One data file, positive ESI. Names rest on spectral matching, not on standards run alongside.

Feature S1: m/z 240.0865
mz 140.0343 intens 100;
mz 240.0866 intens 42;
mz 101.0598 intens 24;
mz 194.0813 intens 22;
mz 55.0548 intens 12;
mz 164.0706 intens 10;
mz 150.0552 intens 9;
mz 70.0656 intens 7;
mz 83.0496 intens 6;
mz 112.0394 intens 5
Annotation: C11H14NO5+; most likely C11H13NO5 as [M+H]+. No structure assigned. Class: Pyridines and derivatives. Confidence 0.96. Retention 0.4 min.
Peak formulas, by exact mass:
  m/z 240.0866 C11H14NO5+ precursor
  m/z 194.0813 C10H12NO3+
  m/z 164.0706 C9H10NO2+
  m/z 150.0552 C8H8NO2+
  m/z 140.0343 C6H6NO3+
  m/z 112.0394 C5H6NO2+
  m/z 101.0598 C5H9O2+
  m/z 83.0496 C5H7O+
  m/z 70.0656 C4H8N+
  m/z 55.0548 C4H7+

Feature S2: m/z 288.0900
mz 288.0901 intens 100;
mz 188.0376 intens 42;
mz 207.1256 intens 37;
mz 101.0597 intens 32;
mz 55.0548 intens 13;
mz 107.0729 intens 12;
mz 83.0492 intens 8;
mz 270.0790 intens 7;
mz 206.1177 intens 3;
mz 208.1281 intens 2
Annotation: Formula only (level 4): C12H17NO5S, [M+H]+. Retention 0.4 min.
Peak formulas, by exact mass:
  m/z 288.0901 C12H18NO5S+ precursor
  m/z 270.0790 C12H16NO4S+
  m/z 207.1256 C12H17NO2+•
  m/z 206.1177 C12H16NO2+
  m/z 188.0376 C7H10NO3S+
  m/z 107.0729 C7H9N+•
  m/z 101.0597 C5H9O2+
  m/z 83.0492 C5H7O+
  m/z 55.0548 C4H7+

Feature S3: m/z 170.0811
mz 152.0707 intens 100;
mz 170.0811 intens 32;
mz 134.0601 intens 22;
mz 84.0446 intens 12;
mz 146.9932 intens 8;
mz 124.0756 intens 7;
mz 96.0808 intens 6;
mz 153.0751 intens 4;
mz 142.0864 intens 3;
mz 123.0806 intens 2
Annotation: Formula C8H11NO3, ion [M+H]+. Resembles pyridoxine (Cc1ncc(CO)c(CO)c1O) but not peak for peak; possibly an isomer. Retention 0.4 min.
Peak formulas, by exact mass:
  m/z 170.0811 C8H12NO3+ precursor
  m/z 152.0707 C8H10NO2+
  m/z 134.0601 C8H8NO+
  m/z 124.0756 C7H10NO+
  m/z 96.0808 C6H10N+

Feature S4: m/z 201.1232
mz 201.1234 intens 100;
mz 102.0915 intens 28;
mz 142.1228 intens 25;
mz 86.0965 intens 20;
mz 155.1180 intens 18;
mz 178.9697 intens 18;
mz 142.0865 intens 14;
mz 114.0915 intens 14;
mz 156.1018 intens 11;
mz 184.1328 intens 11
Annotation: Ion formula C9H17N2O3+; adduct and structure open. Confidence 0.98. Retention 0.3 min.
Peak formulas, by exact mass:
  m/z 201.1234 C9H17N2O3+ precursor
  m/z 156.1018 C8H14NO2+
  m/z 155.1180 C8H15N2O+
  m/z 142.1228 C8H16NO+
  m/z 142.0865 C7H12NO2+
  m/z 114.0915 C6H12NO+
  m/z 102.0915 C5H12NO+
  m/z 86.0965 C5H12N+

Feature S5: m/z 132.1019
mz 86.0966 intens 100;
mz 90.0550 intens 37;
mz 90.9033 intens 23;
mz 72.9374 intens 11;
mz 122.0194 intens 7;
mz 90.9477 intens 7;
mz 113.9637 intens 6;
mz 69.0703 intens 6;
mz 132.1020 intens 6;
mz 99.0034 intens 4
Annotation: C6H14NO2+; most likely C6H13NO2 as [M+H]+. No structure assigned. Class: Carboxylic acids and derivatives. Confidence 0.95. Retention 0.4 min.
Ranked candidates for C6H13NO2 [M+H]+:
  0.29 Leucine, CC(C)CC(N)C(=O)O
  0.13 Isoleucine, CCC(C)C(N)C(=O)O
  0.03 Norleucine, CCCCC(N)C(=O)O
  0.55 none of these
Peak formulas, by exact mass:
  m/z 132.1020 C6H14NO2+ precursor
  m/z 90.0550 C3H8NO2+
  m/z 86.0966 C5H12N+
  m/z 69.0703 C5H9+

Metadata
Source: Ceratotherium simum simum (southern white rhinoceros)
MS platform: Q Exactive
Study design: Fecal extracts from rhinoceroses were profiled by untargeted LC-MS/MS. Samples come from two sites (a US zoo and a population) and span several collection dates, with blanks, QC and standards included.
Extract: methanol-water (1:1)
Method: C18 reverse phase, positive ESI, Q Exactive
Sex: male
Health: healthy
Material: feces
Title: SD Zoo - Rhino fecal samples 2019
